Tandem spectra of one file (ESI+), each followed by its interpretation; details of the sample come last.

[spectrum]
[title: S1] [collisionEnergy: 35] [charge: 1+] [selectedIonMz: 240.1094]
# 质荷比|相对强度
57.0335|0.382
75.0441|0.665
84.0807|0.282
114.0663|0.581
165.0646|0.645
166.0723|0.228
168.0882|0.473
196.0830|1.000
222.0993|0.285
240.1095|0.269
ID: Ion C9H14N5O3+, likely [M+H]+ of C9H13N5O3; structure open. Class: Pteridines and derivatives. Retention 1.2 min.
Peak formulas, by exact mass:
  57.0335 = C3H5O+ (C6H9N5O2 lost)
  75.0441 = C3H7O2+ (C6H7N5O lost)
  84.0807 = C5H10N+ (C4H4N4O3 lost)
  114.0663 = C4H8N3O+ (C5H6N2O2 lost)
  165.0646 = C6H7N5O+•
  166.0723 = C6H8N5O+ (C3H6O2 lost)
  168.0882 = C6H10N5O+ (C3H4O2 lost)
  196.0830 = C7H10N5O2+ (C2H4O lost)
  222.0993 = C9H12N5O2+ (H2O lost)
  240.1095 = precursor
Ranked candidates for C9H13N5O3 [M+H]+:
  Dihydrobiopterin, CC(O)C(O)C1=Nc2c([nH]c(N)nc2=O)NC1: 0.21
  not listed: 0.79

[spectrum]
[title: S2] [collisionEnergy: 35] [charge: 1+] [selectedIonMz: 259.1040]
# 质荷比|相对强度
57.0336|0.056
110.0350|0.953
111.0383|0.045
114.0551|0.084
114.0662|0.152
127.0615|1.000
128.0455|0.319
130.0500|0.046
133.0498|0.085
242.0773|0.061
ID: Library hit: Acadesine; C9H14N4O5; [M+H]+; n1(C2OC(CO)C(O)C2O)cnc(C(=N)O)c1N. Class: Imidazole ribonucleosides and ribonucleotides. Retention 1.2 min.
Peak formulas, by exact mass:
  57.0336 = C3H5O+
  110.0350 = C4H4N3O+ (C5H11NO4 lost)
  127.0615 = C4H7N4O+ (*n1cnc(C(=N)O)c1N)
  128.0455 = C4H6N3O2+ (C5H9NO3 lost)
  133.0498 = C5H9O4+ (*C1OC(CO)C(O)C1O)
  242.0773 = C9H12N3O5+ (NH3 lost)

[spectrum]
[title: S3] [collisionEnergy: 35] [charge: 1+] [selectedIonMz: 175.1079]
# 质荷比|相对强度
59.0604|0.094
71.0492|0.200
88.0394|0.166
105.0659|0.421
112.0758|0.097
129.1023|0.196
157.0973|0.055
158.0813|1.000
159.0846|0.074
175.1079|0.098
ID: Ion C7H15N2O3+, likely [M+H]+ of C7H14N2O3; structure open. Class: Carboxylic acids and derivatives. Retention 1.3 min.
Peak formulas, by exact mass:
  59.0604 = C2H7N2+ (C5H8O3 lost)
  71.0492 = C4H7O+ (C3H8N2O2 lost)
  88.0394 = C3H6NO2+ (C4H9NO lost)
  105.0659 = C3H9N2O2+ (C4H6O lost)
  112.0758 = C6H10NO+ (CH5NO2 lost)
  129.1023 = C6H13N2O+ (CH2O2 lost)
  157.0973 = C7H13N2O2+ (H2O lost)
  158.0813 = C7H12NO3+ (NH3 lost)
  175.1079 = precursor
Ranked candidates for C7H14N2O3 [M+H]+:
  2-amino-3-(butanoylamino)propanoic acid, CCCC(=O)NCC(N)C(=O)O: 0.21
  CCCC(=O)NC(CN)C(=O)O (in silico): 0.07
  not listed: 0.72

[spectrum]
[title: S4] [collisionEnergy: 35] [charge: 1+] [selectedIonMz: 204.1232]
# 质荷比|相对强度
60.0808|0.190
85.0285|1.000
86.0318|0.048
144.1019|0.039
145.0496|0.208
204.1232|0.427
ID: Level 2: Acetylcarnitine | C9H18NO4 | [M]+ | CC(=O)OC(CC(=O)O)C[N+](C)(C)C Shorthand CAR 2:0. Belongs to Lipids and lipid-like molecules / Fatty Acyls. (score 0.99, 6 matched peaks). Retention 1.0 min.
Peak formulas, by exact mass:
  60.0808 = C3H10N+ protonated trimethylamine
  85.0285 = C4H5O2+ acylcarnitine marker
  144.1019 = C7H14NO2+ (C2H4O2 lost)
  145.0496 = C6H9O4+ (*CC(CC(=O)O)OC(C)=O)
  204.1232 = precursor

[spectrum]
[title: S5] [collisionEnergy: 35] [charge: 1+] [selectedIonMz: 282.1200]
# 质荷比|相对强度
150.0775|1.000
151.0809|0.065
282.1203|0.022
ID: Ion formula C11H16N5O4+; adduct and structure open. Retention 1.1 min.
Peak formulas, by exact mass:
  150.0775 = C6H8N5+ (C5H8O4 lost)
  282.1203 = precursor

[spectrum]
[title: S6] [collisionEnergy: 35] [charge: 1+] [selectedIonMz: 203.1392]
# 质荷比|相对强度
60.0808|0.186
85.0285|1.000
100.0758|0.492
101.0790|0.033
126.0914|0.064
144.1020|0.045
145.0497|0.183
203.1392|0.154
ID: Ion formula C9H19N2O3+; adduct and structure open. Retention 1.0 min.
Peak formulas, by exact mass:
  60.0808 = C3H10N+ (C6H9NO3 lost)
  85.0285 = C4H5O2+ (C5H14N2O lost)
  100.0758 = C5H10NO+ (C4H9NO2 lost)
  126.0914 = C7H12NO+ (C2H7NO2 lost)
  144.1020 = C7H14NO2+ (C2H5NO lost)
  203.1392 = precursor

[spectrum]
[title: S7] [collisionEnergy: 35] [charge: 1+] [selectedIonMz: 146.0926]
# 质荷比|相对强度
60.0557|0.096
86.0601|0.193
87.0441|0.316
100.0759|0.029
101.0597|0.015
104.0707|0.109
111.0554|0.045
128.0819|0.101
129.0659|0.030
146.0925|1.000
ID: [M+H]+ of 4-guanidinobutanoic acid (C5H11N3O2); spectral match. N=C(N)NCCCC(=O)O. (Organic acids and derivatives / Carboxylic acids and derivatives). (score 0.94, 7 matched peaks). Retention 1.0 min.
Peak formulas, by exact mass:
  86.0601 = C4H8NO+ (CH4N2O lost)
  87.0441 = C4H7O2+ (*CCCC(=O)O)
  104.0707 = C4H10NO2+ (CH2N2 lost)
  111.0554 = C5H7N2O+ (H2O + NH3 lost)
  128.0819 = C5H10N3O+ (H2O lost)
  129.0659 = C5H9N2O2+ (NH3 lost)
  146.0925 = precursor

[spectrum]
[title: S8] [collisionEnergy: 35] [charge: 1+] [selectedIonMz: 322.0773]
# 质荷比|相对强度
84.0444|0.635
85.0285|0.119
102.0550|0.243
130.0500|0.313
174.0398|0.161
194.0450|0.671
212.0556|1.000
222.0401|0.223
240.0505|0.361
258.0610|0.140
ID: Ion C11H16NO10+, likely [M+H]+ of C11H15NO10; structure open. Class: Carboxylic acids and derivatives. Retention 1.2 min.
Peak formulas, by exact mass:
  84.0444 = C4H6NO+
  85.0285 = C4H5O2+
  102.0550 = C4H8NO2+
  130.0500 = C5H8NO3+ (C6H8O7 lost)
  174.0398 = C6H8NO5+ (C5H8O5 lost)
  194.0450 = C9H8NO4+ (C2H8O6 lost)
  212.0556 = C9H10NO5+ (C2H6O5 lost)
  222.0401 = C10H8NO5+ (CH8O5 lost)
  240.0505 = C10H10NO6+ (CH6O4 lost)
  258.0610 = C10H12NO7+ (CH2O2 + H2O lost)
Ranked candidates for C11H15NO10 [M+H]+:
  O=C(O)CCC(NC(=O)CC(O)(CC(=O)O)C(=O)O)C(=O)O: 0.30
  O=C(O)CCC(NC(=O)C(O)(CC(=O)O)CC(=O)O)C(=O)O: 0.23
  NC(CCC(=O)O)C(=O)OC(CC(=O)O)(CC(=O)O)C(=O)O: 0.05
  not listed: 0.42

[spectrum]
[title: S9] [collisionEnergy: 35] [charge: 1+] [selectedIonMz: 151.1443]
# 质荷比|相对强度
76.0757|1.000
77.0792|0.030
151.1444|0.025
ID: Ion formula C6H19N2O2+; adduct and structure open. Class: Organonitrogen compounds. Retention 0.8 min.
Peak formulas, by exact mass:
  76.0757 = C3H10NO+ (C3H9NO lost)
  151.1444 = precursor

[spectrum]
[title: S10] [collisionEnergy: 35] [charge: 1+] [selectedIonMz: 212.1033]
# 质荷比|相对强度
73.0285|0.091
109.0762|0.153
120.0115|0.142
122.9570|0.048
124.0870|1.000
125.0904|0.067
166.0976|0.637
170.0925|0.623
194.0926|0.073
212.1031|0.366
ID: C9H13N3O3, [M+H]+: N-Acetyl-3-methylhistidine or an isomer (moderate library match). CC(=O)NC(Cc1cncn1C)C(=O)O. Class: Organic acids and derivatives > Carboxylic acids and derivatives. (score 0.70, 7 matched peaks). Retention 0.9 min.
Peak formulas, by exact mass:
  109.0762 = C6H9N2+ (C3H5NO3 lost)
  124.0870 = C6H10N3+ (C3H4O3 lost)
  166.0976 = C8H12N3O+ (CH2O2 lost)
  170.0925 = C7H12N3O2+ (C2H2O lost)
  194.0926 = C9H12N3O2+ (H2O lost)
  212.1031 = precursor

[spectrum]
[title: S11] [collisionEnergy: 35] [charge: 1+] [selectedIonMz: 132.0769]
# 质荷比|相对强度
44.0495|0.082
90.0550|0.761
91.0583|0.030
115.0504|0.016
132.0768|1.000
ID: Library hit: Creatine; C4H9N3O2; [M+H]+; CN(CC(=O)O)C(=N)N. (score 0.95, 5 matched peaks). Retention 0.8 min.
Peak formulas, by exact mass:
  44.0495 = C2H6N+ (C2H4N2O2 lost)
  90.0550 = C3H8NO2+ (CH2N2 lost)
  115.0504 = C4H7N2O2+ (NH3 lost)
  132.0768 = precursor

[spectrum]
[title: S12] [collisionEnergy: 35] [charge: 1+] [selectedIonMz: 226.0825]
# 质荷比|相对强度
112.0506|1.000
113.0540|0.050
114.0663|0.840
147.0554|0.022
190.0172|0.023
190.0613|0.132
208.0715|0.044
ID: Ion C9H12N3O4+, likely [M+H]+ of C9H11N3O4; structure open. Retention 1.0 min.
Peak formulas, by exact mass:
  112.0506 = C4H6N3O+ (C5H6O3 lost)
  114.0663 = C4H8N3O+ (C5H4O3 lost)
  190.0613 = C9H8N3O2+ (2 H2O lost)
  208.0715 = C9H10N3O3+ (H2O lost)
Ranked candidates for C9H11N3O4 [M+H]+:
  Ancitabine, N=c1ccn2c(n1)OC1C(O)C(CO)OC12: 0.27
  3'-deoxy-3',4'-didehydro-cytidine, Nc1ccn(C2OC(CO)=CC2O)c(=O)n1: 0.14
  N=c1ccn2c(n1)OCC1C(O)C(O)OC12: 0.11
  not listed: 0.48

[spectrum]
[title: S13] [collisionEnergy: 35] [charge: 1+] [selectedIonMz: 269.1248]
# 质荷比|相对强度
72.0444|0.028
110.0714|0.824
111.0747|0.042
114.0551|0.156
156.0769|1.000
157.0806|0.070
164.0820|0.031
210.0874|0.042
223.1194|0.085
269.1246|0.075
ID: Neutral formula C11H16N4O4 ([M+H]+); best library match N-Acetyl-L-carnosine, SMILES O=C(O)C(Cc1cnc[nH]1)NC(=O)CCNC(C)=O. No standard was run, so an isomer is possible. Belongs to Peptidomimetics. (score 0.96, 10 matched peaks). Retention 0.9 min.
Peak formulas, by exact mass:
  72.0444 = C3H6NO+ (C8H11N3O3 lost)
  110.0714 = C5H8N3+ histidine immonium
  114.0551 = C5H8NO2+ (*C(=O)CCNC(C)=O)
  156.0769 = C6H10N3O2+ (*NC(Cc1cnc[nH]1)C(=O)O)
  164.0820 = C8H10N3O+ (C3H7NO3 lost)
  210.0874 = C9H12N3O3+ (*CCC(=O)NC(Cc1cnc[nH]1)C(=O)O)
  223.1194 = C10H15N4O2+ (CH2O2 lost)
  269.1246 = precursor

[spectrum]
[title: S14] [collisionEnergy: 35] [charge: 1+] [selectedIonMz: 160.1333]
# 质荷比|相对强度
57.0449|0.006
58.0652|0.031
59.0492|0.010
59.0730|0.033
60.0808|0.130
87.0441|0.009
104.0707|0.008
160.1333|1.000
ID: Ion formula C8H18NO2+; adduct and structure open. Retention 1.2 min.
Peak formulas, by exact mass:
  58.0652 = C3H8N+ (C5H10O2 lost)
  59.0492 = C3H7O+ (C5H11NO lost)
  60.0808 = C3H10N+ (C5H8O2 lost)
  87.0441 = C4H7O2+ (C4H11N lost)
  104.0707 = C4H10NO2+ (C4H8 lost)
  160.1333 = precursor

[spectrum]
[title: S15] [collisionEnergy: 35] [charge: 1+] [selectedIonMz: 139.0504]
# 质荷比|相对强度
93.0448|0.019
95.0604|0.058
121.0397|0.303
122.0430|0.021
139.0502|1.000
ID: Urocanic acid, C6H6N2O2, [M+H]+, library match (level 2). SMILES O=C(O)C=Cc1c[nH]cn1 A positional isomer or stereoisomer could give the same spectrum. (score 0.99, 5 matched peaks). Retention 1.0 min.
Peak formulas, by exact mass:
  93.0448 = C5H5N2+ (CH2O2 lost)
  95.0604 = C5H7N2+ (CO2 lost)
  121.0397 = C6H5N2O+ (H2O lost)
  139.0502 = precursor

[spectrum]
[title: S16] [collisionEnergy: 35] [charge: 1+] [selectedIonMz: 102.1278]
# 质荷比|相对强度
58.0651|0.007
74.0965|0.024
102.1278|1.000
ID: Ion C6H16N+, likely [M+H]+ of C6H15N; structure open. Class: Organonitrogen compounds. Retention 1.2 min.
Peak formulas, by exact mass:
  58.0651 = C3H8N+ (C3H8 lost)
  74.0965 = C4H12N+ (C2H4 lost)
  102.1278 = precursor
Ranked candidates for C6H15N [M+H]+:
  Triethylamine, CCN(CC)CC: 0.45
  not listed: 0.55

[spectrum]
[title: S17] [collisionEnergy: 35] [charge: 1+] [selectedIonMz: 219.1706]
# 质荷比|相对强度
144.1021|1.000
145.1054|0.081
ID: Level 4: C10H22N2O3 | [M+H]+. Retention 0.9 min.
Peak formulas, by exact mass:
  144.1021 = C7H14NO2+ (C3H9NO lost)

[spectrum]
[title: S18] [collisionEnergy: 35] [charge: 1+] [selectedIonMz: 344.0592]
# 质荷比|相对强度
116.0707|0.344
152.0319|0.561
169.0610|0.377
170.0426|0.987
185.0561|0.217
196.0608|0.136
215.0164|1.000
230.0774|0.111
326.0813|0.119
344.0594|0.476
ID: Ion C11H15NNaO10+, likely [M+Na]+ of C11H15NO10; structure open. Class: Carboxylic acids and derivatives. Retention 1.2 min.
Peak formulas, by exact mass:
  116.0707 = C5H10NO2+
  152.0319 = C5H7NNaO3+ (C6H8O7 lost)
  170.0426 = C5H9NNaO4+ (C6H6O6 lost)
  196.0608 = C9H10NO4+ (C2H5NaO6 lost)
  215.0164 = C6H8NaO7+ (C5H7NO3 lost)
  344.0594 = precursor

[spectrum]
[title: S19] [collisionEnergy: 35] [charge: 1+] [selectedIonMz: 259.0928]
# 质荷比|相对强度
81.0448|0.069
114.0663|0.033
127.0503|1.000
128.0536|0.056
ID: Ion C10H15N2O6+, likely [M+H]+ of C10H14N2O6; structure open. Retention 0.9 min.
Peak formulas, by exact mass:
  81.0448 = C4H5N2+ (C6H10O6 lost)
  127.0503 = C5H7N2O2+ (C5H8O4 lost)
Ranked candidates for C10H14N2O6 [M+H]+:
  Imidazoleacetic acid riboside, O=C(O)Cc1cn(C2OC(CO)C(O)C2O)cn1: 0.45
  not listed: 0.55

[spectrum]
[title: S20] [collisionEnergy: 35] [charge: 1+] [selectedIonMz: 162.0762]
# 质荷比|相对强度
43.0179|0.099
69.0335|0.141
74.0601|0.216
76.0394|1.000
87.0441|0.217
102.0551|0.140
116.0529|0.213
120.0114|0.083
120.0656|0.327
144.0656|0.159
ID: Ion C6H12NO4+, likely [M+H]+ of C6H11NO4; structure open. Retention 1.2 min.
Peak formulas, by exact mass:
  43.0179 = C2H3O+ (C4H9NO3 lost)
  69.0335 = C4H5O+ (C2H7NO3 lost)
  74.0601 = C3H8NO+ (C3H4O3 lost)
  76.0394 = C2H6NO2+ (C4H6O2 lost)
  87.0441 = C4H7O2+ (C2H5NO2 lost)
  102.0551 = C4H8NO2+ (C2H4O2 lost)
  120.0656 = C4H10NO3+ (C2H2O lost)
  144.0656 = C6H10NO3+ (H2O lost)
Ranked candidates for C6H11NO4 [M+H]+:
  3-hydroxybutyroyl glycine, CC(O)CC(=O)NCC(=O)O: 0.17
  not listed: 0.83

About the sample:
MS platform: Thermo Orbitrap Exploris 480
Sample: run type: pooled QC; chromatography: Reversed phase; ACQUITY UPLC HSS C18 (100 x 2.1mm,1.8um); material: Urine; sample source: Solvent Mixture
Study: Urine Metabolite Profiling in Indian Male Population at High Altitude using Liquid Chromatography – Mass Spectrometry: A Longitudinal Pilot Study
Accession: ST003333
